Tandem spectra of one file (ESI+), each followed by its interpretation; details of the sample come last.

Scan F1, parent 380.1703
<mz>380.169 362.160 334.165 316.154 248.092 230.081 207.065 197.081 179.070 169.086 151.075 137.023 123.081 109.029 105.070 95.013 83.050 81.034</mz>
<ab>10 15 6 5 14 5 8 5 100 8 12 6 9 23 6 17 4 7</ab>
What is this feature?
Likely formula C19H25NO7 ([M+H]+, ion C19H26NO7+). RT = 9.6 min.
Assigned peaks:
380.169 = C19H26NO7+ (precursor)
362.160 = C19H24NO6+ (H2O lost)
334.165 = C18H24NO5+ (CH2O2 lost)
316.154 = C18H22NO4+ (CH2O2 + H2O lost)
248.092 = C13H14NO4+
230.081 = C13H12NO3+
207.065 = C11H11O4+
197.081 = C10H13O4+
179.070 = C10H11O3+
169.086 = C9H13O3+
151.075 = C9H11O2+
137.023 = C7H5O3+
123.081 = C8H11O+
109.029 = C6H5O2+
105.070 = C8H9+
95.013 = C5H3O2+
83.050 = C5H7O+
81.034 = C5H5O+

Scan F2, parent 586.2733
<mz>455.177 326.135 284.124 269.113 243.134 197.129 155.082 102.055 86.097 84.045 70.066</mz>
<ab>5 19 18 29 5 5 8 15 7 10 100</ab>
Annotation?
Likely formula C25H39N5O11 ([M+H]+, ion C25H40N5O11+). Likely class: Carboxylic acids and derivatives. RT = 9.6 min.
Assigned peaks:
455.177 = C19H27N4O9+
326.135 = C14H20N3O6+
284.124 = C12H18N3O5+
269.113 = C12H17N2O5+
243.134 = C11H19N2O4+
197.129 = C10H17N2O2+
155.082 = C7H11N2O2+
102.055 = C4H8NO2+
86.097 = C5H12N+
84.045 = C4H6NO+
70.066 = C4H8N+

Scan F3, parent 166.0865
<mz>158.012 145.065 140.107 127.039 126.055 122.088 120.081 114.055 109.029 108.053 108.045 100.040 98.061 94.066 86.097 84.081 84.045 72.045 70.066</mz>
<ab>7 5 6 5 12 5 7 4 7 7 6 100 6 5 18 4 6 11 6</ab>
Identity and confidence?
Ion formula C9H12NO2+; adduct and structure open. RT = 9.6 min.
Assigned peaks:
126.055 = C6H8NO2+ (C3H4 lost)
120.081 = C8H10N+ (CH2O2 lost)
114.055 = C5H8NO2+ (C4H4 lost)
109.029 = C6H5O2+ (C3H7N lost)
108.045 = C6H6NO+ (C3H6O lost)
100.040 = C4H6NO2+ (C5H6 lost)
98.061 = C5H8NO+ (C4H4O lost)
94.066 = C6H8N+ (C3H4O2 lost)
84.081 = C5H10N+ (C4H2O2 lost)
84.045 = C4H6NO+ (C5H6O lost)
72.045 = C3H6NO+ (C6H6O lost)
70.066 = C4H8N+ (C5H4O2 lost)

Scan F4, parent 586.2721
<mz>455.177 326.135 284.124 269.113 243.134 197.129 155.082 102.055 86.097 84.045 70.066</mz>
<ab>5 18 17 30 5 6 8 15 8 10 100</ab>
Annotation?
Likely formula C25H39N5O11 ([M+H]+, ion C25H40N5O11+). Likely class: Carboxylic acids and derivatives. RT = 9.6 min.
Assigned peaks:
455.177 = C19H27N4O9+
326.135 = C14H20N3O6+
284.124 = C12H18N3O5+
269.113 = C12H17N2O5+
243.134 = C11H19N2O4+
197.129 = C10H17N2O2+
155.082 = C7H11N2O2+
102.055 = C4H8NO2+
86.097 = C5H12N+
84.045 = C4H6NO+
70.066 = C4H8N+

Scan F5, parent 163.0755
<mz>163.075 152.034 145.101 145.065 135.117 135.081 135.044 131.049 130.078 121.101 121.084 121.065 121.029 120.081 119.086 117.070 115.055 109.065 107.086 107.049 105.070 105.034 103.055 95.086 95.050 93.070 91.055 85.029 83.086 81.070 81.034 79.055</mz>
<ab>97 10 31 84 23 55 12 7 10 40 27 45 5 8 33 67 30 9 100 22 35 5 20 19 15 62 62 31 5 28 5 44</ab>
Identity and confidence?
Ion formula C10H11O2+; adduct and structure open. RT = 9.7 min.
Assigned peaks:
163.075 = C10H11O2+ (precursor)
145.065 = C10H9O+ (H2O lost)
135.081 = C9H11O+ (CO lost)
135.044 = C8H7O2+ (C2H4 lost)
131.049 = C9H7O+ (CH4O lost)
121.065 = C8H9O+ (C2H2O lost)
121.029 = C7H5O2+ (C3H6 lost)
119.086 = C9H11+ (CO2 lost)
117.070 = C9H9+ (CH2O2 lost)
115.055 = C9H7+ (CH4O2 lost)
109.065 = C7H9O+ (C3H2O lost)
107.086 = C8H11+ (C2O2 lost)
107.049 = C7H7O+ (C3H4O lost)
105.070 = C8H9+ (C2H2O2 lost)
105.034 = C7H5O+ (C3H6O lost)
103.055 = C8H7+ (C2H4O2 lost)
95.050 = C6H7O+ (C4H4O lost)
93.070 = C7H9+ (C3H2O2 lost)
91.055 = C7H7+ (C3H4O2 lost)
85.029 = C4H5O2+ (C6H6 lost)
81.070 = C6H9+ (C4H2O2 lost)
81.034 = C5H5O+ (C5H6O lost)
79.055 = C6H7+ (C4H4O2 lost)

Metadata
Source given for the study: Streptomyces
Instrument: Q Exactive
Genotype: wild type
Extract: methanol
Dataset: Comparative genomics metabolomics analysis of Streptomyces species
